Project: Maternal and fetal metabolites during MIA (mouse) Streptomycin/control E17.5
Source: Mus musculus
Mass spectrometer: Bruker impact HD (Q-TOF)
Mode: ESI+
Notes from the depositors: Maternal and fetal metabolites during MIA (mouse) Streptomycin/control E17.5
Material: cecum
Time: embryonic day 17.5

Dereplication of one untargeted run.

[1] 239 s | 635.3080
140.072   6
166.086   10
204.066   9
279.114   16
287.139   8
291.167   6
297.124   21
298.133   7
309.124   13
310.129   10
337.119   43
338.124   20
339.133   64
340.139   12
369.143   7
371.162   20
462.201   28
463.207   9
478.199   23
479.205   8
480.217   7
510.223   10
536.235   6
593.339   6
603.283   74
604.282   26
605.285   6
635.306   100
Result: Likely formula C34H42N4O8 ([M+H]+, ion C34H43N4O8+). Likely class: Tetrapyrroles and derivatives. Estimated probability 0.94.
Peak formulas, by exact mass: 635.306 precursor | 603.283 C33H39N4O7+ | 510.223 C27H32N3O7+ | 462.201 C26H28N3O5+ | 339.133 C19H19N2O4+ | 337.119 C19H17N2O4+ | 310.129 C15H20NO6+ | 309.124 C18H17N2O3+ | 298.133 C20H16N3+ | 297.124 C17H17N2O3+ | 291.167 C11H23N4O5+ | 287.139 C16H19N2O3+ | 279.114 C17H15N2O2+ | 204.066 C11H10NO3+ | 166.086 C9H12NO2+
Candidates for C34H42N4O8 [M+H]+, with the chance of each: CCC1=C(C)C(Cc2[nH]c(C3c4[nH]c(CC5NC(=O)C(C)=C5CCO)c(C)c4C(=O)C3C(=O)OC)c(CCC(=O)O)c2C)NC1=O (in silico) 0.21 | something else 0.79

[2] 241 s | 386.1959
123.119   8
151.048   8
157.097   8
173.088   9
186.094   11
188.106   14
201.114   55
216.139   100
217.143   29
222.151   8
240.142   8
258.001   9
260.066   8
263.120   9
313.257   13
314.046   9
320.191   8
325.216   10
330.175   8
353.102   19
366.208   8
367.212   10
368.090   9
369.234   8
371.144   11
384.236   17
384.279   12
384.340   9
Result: Unknown.

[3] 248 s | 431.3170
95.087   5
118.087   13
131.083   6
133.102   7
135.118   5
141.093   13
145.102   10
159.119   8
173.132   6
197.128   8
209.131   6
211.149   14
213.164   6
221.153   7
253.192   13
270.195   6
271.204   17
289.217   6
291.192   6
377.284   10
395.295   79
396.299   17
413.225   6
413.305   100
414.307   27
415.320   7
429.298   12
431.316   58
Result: Ion formula C27H43O4+; adduct and structure open. Likely class: Steroids and steroid derivatives. Estimated probability 1.00.
Peak formulas, by exact mass: 431.316 precursor | 413.305 C27H41O3+ | 395.295 C27H39O2+ | 377.284 C27H37O+ | 289.217 C19H29O2+ | 271.204 C19H27O+ | 221.153 C14H21O2+ | 213.164 C16H21+ | 211.149 C16H19+ | 209.131 C16H17+ | 173.132 C13H17+ | 145.102 C11H13+ | 135.118 C10H15+ | 133.102 C10H13+

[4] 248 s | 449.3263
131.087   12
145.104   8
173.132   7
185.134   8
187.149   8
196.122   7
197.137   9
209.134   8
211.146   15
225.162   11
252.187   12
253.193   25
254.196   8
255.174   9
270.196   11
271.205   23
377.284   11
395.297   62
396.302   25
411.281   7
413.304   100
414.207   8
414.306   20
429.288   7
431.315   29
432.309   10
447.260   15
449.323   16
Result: Ion formula C27H45O5+; adduct and structure open. Likely class: Steroids and steroid derivatives. Estimated probability 0.99.
Peak formulas, by exact mass: 449.323 precursor | 431.315 C27H43O4+ | 413.304 C27H41O3+ | 395.297 C27H39O2+ | 377.284 C27H37O+ | 271.205 C19H27O+ | 225.162 C17H21+ | 209.134 C16H17+ | 187.149 C14H19+ | 173.132 C13H17+
Candidates for C27H46O6 [M+H-H2O]+, with the chance of each: CC(CCCC(C)C1C(O)CC2C3C(O)CC4CC(O)CCC4(C)C3CC(O)C21C)C(=O)O 0.10 | something else 0.90

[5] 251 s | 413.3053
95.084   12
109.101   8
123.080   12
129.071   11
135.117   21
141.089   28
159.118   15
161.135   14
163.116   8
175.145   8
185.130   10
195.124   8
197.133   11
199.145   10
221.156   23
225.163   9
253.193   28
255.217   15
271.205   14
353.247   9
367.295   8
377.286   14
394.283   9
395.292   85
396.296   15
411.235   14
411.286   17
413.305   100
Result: Ion formula C27H41O3+; adduct and structure open. Likely class: Steroids and steroid derivatives. Estimated probability 1.00.
Peak formulas, by exact mass: 413.305 precursor | 395.292 C27H39O2+ | 377.286 C27H37O+ | 353.247 C24H33O2+ | 271.205 C19H27O+ | 253.193 C19H25+ | 225.163 C17H21+ | 197.133 C15H17+ | 159.118 C12H15+ | 135.117 C10H15+ | 129.071 C10H9+ | 123.080 C8H11O+ | 109.101 C8H13+
Candidates for C27H40O3 [M+H]+, with the chance of each: Calcipotriol, C=C1C(=CC=C2CCCC3(C)C2CCC3C(C)C=CC(O)C2CC2)CC(O)CC1O 0.17 | something else 0.83

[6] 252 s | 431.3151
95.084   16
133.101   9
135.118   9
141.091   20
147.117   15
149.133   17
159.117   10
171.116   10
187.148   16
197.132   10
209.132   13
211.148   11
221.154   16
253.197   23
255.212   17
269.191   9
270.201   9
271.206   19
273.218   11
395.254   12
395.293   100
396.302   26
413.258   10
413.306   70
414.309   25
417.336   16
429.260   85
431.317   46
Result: Ion formula C27H43O4+; adduct and structure open. Likely class: Steroids and steroid derivatives. Estimated probability 0.97.
Peak formulas, by exact mass: 431.317 precursor | 413.306 C27H41O3+ | 395.293 C27H39O2+ | 271.206 C19H27O+ | 269.191 C19H25O+ | 255.212 C19H27+ | 253.197 C19H25+ | 221.154 C14H21O2+ | 211.148 C16H19+ | 209.132 C16H17+ | 197.132 C15H17+ | 187.148 C14H19+ | 171.116 C13H15+ | 159.117 C12H15+ | 149.133 C11H17+ | 147.117 C11H15+ | 141.091 C8H13O2+ | 133.101 C10H13+ | 95.084 C7H11+

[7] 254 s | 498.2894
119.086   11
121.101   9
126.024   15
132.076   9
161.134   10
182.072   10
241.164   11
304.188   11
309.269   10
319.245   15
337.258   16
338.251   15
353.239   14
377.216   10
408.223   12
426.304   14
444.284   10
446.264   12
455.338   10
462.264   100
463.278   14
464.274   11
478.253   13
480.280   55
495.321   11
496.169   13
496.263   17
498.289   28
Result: Ion formula C26H44NO6S+; adduct and structure open. Likely class: Steroids and steroid derivatives. Estimated probability 0.99.
Peak formulas, by exact mass: 498.289 precursor | 480.280 C26H42NO5S+ | 462.264 C26H40NO4S+ | 426.304 C24H44NO3S+ | 408.223 C22H34NO4S+ | 377.216 C22H33O3S+ | 241.164 C14H25OS+ | 121.101 C9H13+ | 119.086 C9H11+

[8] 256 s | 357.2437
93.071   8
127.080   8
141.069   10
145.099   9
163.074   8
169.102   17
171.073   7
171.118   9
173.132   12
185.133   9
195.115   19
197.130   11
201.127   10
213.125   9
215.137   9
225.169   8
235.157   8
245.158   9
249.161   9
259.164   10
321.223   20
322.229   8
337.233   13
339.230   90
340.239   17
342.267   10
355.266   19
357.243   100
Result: Ion formula C23H33O3+; adduct and structure open. Estimated probability 0.99.
Peak formulas, by exact mass: 357.243 precursor | 339.230 C23H31O2+ | 321.223 C23H29O+ | 201.127 C14H17O+ | 185.133 C14H17+ | 173.132 C13H17+ | 171.118 C13H15+ | 169.102 C13H13+ | 163.074 C10H11O2+ | 141.069 C11H9+ | 93.071 C7H9+
Candidates, with the chance of each: Digitoxigenin, CC12CCC(O)CC1CCC1C2CCC2(C)C(C3=CC(=O)OC3)CCC12O as [M+H-H2O]+ 0.07 | beta-Anhydroepidigitoxigenin, CC12CCC3C(CCC4CC(O)CCC43C)C1=CCC2C1=CC(=O)OC1 as [M+H]+ 0.05 | something else 0.88

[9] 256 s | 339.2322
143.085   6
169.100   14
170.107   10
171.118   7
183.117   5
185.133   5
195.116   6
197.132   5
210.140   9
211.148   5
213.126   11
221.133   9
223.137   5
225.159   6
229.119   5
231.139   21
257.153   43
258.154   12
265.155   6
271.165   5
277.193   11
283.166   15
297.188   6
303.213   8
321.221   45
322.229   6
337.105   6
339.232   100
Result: Ion formula C23H31O2+; adduct and structure open. Estimated probability 0.99.
Peak formulas, by exact mass: 339.232 precursor | 321.221 C23H29O+ | 303.213 C23H27+ | 277.193 C21H25+ | 257.153 C17H21O2+ | 231.139 C15H19O2+ | 221.133 C17H17+ | 213.126 C15H17O+ | 211.148 C16H19+ | 197.132 C15H17+ | 195.116 C15H15+ | 185.133 C14H17+ | 183.117 C14H15+ | 169.100 C13H13+ | 143.085 C11H11+

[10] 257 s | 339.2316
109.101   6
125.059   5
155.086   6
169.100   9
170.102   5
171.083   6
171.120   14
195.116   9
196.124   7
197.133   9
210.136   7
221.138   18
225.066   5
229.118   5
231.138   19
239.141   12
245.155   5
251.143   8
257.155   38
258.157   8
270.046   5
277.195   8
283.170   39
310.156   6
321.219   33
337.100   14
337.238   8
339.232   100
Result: Best ion formula, uncertain: C23H31O2+. Estimated probability 0.83.
Peak formulas, by exact mass: 339.232 precursor | 321.219 C23H29O+ | 283.170 C19H23O2+ | 277.195 C21H25+ | 257.155 C17H21O2+ | 251.143 C18H19O+ | 245.155 C16H21O2+ | 239.141 C17H19O+ | 231.138 C15H19O2+ | 197.133 C15H17+ | 195.116 C15H15+ | 169.100 C13H13+ | 155.086 C12H11+ | 125.059 C7H9O2+ | 109.101 C8H13+

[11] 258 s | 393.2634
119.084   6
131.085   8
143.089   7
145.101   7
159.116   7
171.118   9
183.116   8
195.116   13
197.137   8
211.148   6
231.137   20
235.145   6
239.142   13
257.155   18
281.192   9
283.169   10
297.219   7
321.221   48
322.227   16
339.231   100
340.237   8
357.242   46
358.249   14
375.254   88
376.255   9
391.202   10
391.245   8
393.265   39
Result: Likely formula C23H36O5 ([M+H]+, ion C23H37O5+). Likely class: Steroids and steroid derivatives. Estimated probability 0.93.
Peak formulas, by exact mass: 393.265 precursor | 375.254 C23H35O4+ | 357.242 C23H33O3+ | 339.231 C23H31O2+ | 321.221 C23H29O+ | 297.219 C21H29O+ | 281.192 C20H25O+ | 231.137 C15H19O2+ | 211.148 C16H19+ | 195.116 C15H15+ | 183.116 C14H15+ | 171.118 C13H15+ | 159.116 C12H15+ | 145.101 C11H13+ | 131.085 C10H11+
Candidates for C23H36O5 [M+H]+, with the chance of each: CC(CC(=O)O)C1CCC2C3C(=O)CC4CC(O)CCC4(C)C3CC(O)C12C 0.40 | 20,22-dihydrodigoxigenin, CC12CCC(O)CC1CCC1C2CC(O)C2(C)C(C3COC(=O)C3)CCC12O 0.06 | something else 0.54

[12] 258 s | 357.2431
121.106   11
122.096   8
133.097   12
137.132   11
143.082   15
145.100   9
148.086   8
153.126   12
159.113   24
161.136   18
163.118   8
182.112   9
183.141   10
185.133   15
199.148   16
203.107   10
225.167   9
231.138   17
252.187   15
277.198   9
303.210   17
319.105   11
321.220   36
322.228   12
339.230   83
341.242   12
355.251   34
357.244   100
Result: Ion formula C23H33O3+; adduct and structure open. Likely class: Steroids and steroid derivatives. Estimated probability 0.99.
Peak formulas, by exact mass: 357.244 precursor | 339.230 C23H31O2+ | 321.220 C23H29O+ | 303.210 C23H27+ | 231.138 C15H19O2+ | 203.107 C13H15O2+ | 199.148 C15H19+ | 185.133 C14H17+ | 145.100 C11H13+ | 137.132 C10H17+

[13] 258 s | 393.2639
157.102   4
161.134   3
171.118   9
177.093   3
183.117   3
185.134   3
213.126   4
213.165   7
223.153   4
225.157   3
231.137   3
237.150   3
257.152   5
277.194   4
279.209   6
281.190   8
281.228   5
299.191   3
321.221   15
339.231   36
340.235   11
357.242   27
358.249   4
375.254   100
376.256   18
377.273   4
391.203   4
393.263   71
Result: Ion formula C23H37O5+; adduct and structure open. Likely class: Steroids and steroid derivatives. Estimated probability 0.99.
Peak formulas, by exact mass: 393.263 precursor | 375.254 C23H35O4+ | 357.242 C23H33O3+ | 339.231 C23H31O2+ | 321.221 C23H29O+ | 281.228 C21H29+ | 281.190 C20H25O+ | 279.209 C21H27+ | 223.153 C10H23O5+ | 213.165 C16H21+ | 171.118 C13H15+

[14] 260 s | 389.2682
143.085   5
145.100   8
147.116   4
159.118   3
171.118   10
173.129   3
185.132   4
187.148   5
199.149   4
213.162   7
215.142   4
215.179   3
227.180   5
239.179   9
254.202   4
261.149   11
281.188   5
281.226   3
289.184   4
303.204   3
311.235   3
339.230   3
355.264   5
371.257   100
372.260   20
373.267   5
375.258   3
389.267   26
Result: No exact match. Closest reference: cholic acid, CC(CCC(=O)O)C1CCC2C3C(O)CC4CC(O)CCC4(C)C3CC(O)C12C ([M+H-2H2O]+ 373.2737), shifted by +15.9949 (+O). Ion formula C24H37O4+. The link is tentative.
Peak formulas, by exact mass: 389.267 precursor | 371.257 C24H35O3+ | 261.149 C16H21O3+ | 239.179 C18H23+ | 227.180 C17H23+ | 215.179 C16H23+ | 215.142 C15H19O+ | 199.149 C15H19+ | 187.148 C14H19+ | 185.132 C14H17+ | 159.118 C12H15+ | 147.116 C11H15+ | 145.100 C11H13+ | 143.085 C11H11+

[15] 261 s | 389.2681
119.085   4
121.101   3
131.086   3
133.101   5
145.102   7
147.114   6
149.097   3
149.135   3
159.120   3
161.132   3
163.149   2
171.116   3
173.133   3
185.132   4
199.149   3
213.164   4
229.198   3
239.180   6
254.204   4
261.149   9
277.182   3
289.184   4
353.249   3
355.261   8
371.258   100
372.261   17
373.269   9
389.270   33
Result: Level 3: related to the [M+H-2H2O]+ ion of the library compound, CC(CCCC(=O)O)C1CCC2C3C(O)CC4CC(O)CCC4(C)C3CC(O)C12C, with +O -CH2 (+1.9793 Da). That gives C24H37O4+. The link is tentative.
Peak formulas, by exact mass: 389.270 precursor | 371.258 C24H35O3+ | 353.249 C24H33O2+ | 277.182 C17H25O3+ | 261.149 C16H21O3+ | 239.180 C18H23+ | 213.164 C16H21+ | 199.149 C15H19+ | 185.132 C14H17+ | 173.133 C13H17+ | 171.116 C13H15+ | 161.132 C12H17+ | 149.097 C10H13O+ | 145.102 C11H13+ | 133.101 C10H13+ | 131.086 C10H11+ | 121.101 C9H13+ | 119.085 C9H11+

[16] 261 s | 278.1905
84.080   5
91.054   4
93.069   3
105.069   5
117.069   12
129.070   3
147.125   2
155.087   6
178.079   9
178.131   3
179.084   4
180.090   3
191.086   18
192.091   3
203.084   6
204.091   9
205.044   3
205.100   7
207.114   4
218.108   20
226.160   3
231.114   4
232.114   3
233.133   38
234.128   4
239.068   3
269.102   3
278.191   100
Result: Ion formula C20H24N+; adduct and structure open. Likely class: Dibenzocycloheptenes. Estimated probability 1.00.
Peak formulas, by exact mass: 278.191 precursor | 234.128 C17H16N+ | 233.133 C18H17+ | 226.160 C16H20N+ | 205.100 C16H13+ | 191.086 C15H11+ | 129.070 C10H9+ | 117.069 C9H9+ | 105.069 C8H9+ | 93.069 C7H9+ | 91.054 C7H7+ | 84.080 C5H10N+

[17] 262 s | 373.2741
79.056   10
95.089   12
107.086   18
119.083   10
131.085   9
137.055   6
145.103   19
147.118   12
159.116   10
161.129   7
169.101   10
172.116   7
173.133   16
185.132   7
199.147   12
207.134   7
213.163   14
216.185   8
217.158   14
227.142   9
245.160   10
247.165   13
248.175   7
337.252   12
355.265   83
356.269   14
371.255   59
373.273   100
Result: Ion formula C24H37O3+; adduct and structure open. Estimated probability 0.93.
Peak formulas, by exact mass: 373.273 precursor | 355.265 C24H35O2+ | 337.252 C24H33O+ | 227.142 C16H19O+ | 217.158 C15H21O+ | 213.163 C16H21+ | 199.147 C15H19+ | 185.132 C14H17+ | 173.133 C13H17+ | 169.101 C13H13+ | 159.116 C12H15+ | 131.085 C10H11+ | 107.086 C8H11+

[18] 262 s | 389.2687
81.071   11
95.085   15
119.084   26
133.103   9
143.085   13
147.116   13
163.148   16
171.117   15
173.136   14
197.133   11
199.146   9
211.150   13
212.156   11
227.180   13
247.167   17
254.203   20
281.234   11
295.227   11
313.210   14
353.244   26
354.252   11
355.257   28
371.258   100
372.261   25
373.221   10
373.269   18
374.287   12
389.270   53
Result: Ion formula C24H37O4+; adduct and structure open. Likely class: Steroids and steroid derivatives. Estimated probability 1.00.
Peak formulas, by exact mass: 389.270 precursor | 371.258 C24H35O3+ | 295.227 C18H31O3+ | 227.180 C17H23+ | 197.133 C15H17+ | 171.117 C13H15+ | 163.148 C12H19+ | 147.116 C11H15+ | 143.085 C11H11+ | 119.084 C9H11+ | 95.085 C7H11+ | 81.071 C6H9+
Candidates for C24H36O4 [M+H]+, with the chance of each: 3,12-Diketocholanic acid, CC(CCC(=O)O)C1CCC2C3CCC4CC(=O)CCC4(C)C3CC(=O)C12C 0.32 | 3beta-Hydroxy-7-oxochol-5-en-24-oic Acid, CC(CCC(=O)O)C1CCC2C3C(=O)C=C4CC(O)CCC4(C)C3CCC12C 0.03 | something else 0.65

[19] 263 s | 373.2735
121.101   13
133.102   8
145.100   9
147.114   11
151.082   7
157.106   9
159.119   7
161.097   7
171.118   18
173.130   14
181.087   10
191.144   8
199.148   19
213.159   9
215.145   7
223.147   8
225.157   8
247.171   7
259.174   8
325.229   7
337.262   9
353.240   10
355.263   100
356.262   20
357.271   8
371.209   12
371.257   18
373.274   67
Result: Ion formula C24H37O3+; adduct and structure open. Likely class: Steroids and steroid derivatives. Estimated probability 0.99.
Peak formulas, by exact mass: 373.274 precursor | 355.263 C24H35O2+ | 247.171 C16H23O2+ | 199.148 C15H19+ | 191.144 C13H19O+ | 181.087 C10H13O3+ | 171.118 C13H15+ | 161.097 C11H13O+ | 145.100 C11H13+ | 133.102 C10H13+ | 121.101 C9H13+

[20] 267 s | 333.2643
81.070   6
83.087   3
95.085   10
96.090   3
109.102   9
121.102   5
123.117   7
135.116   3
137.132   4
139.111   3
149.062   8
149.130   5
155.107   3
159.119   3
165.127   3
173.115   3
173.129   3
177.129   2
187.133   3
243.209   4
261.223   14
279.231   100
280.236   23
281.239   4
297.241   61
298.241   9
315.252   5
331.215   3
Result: Likely formula C18H36O5 ([M+H]+, ion C18H37O5+). Likely class: Fatty Acyls. Estimated probability 0.97.
Peak formulas, by exact mass: 315.252 C18H35O4+ | 297.241 C18H33O3+ | 279.231 C18H31O2+ | 261.223 C18H29O+ | 243.209 C18H27+ | 137.132 C10H17+ | 123.117 C9H15+ | 121.102 C9H13+ | 109.102 C8H13+ | 95.085 C7H11+ | 81.070 C6H9+

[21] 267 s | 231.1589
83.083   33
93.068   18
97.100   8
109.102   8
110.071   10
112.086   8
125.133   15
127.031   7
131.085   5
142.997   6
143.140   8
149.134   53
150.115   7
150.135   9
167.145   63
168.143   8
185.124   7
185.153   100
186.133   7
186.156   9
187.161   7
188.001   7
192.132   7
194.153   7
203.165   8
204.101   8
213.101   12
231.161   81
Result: Likely formula C12H22O4 ([M+H]+, ion C12H23O4+). Likely class: Fatty Acyls. Estimated probability 0.90.
Peak formulas, by exact mass: 231.161 precursor | 203.165 C11H23O3+ | 185.153 C11H21O2+ | 149.134 C11H17+ | 131.085 C10H11+ | 125.133 C9H17+ | 109.102 C8H13+

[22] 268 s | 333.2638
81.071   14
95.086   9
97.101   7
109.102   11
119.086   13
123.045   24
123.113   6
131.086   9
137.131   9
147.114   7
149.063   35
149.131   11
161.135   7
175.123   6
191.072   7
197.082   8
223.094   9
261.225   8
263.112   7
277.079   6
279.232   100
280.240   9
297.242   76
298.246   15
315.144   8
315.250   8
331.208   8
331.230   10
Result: Likely formula C18H36O5 ([M+H]+, ion C18H37O5+). Likely class: Fatty Acyls. Estimated probability 0.92.
Peak formulas, by exact mass: 297.242 C18H33O3+ | 279.232 C18H31O2+ | 131.086 C10H11+ | 123.045 C7H7O2+ | 119.086 C9H11+ | 109.102 C8H13+ | 97.101 C7H13+ | 95.086 C7H11+ | 81.071 C6H9+
